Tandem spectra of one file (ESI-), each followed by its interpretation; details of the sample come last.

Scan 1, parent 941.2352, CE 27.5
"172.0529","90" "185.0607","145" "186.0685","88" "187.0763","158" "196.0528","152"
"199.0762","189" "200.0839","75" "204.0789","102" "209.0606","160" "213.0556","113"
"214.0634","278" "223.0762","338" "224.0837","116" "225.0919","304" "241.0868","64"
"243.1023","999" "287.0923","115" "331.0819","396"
No confident match or formula.

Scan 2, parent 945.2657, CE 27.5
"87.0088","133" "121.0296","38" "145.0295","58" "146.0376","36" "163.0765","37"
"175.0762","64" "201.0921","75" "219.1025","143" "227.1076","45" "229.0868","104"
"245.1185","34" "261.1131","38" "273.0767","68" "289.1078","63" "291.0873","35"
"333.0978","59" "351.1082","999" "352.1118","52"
Unknown.

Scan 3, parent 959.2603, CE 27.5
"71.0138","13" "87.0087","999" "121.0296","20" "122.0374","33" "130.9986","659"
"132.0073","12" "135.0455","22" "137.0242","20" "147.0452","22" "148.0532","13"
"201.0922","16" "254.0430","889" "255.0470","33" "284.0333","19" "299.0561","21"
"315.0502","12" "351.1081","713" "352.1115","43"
No annotation.
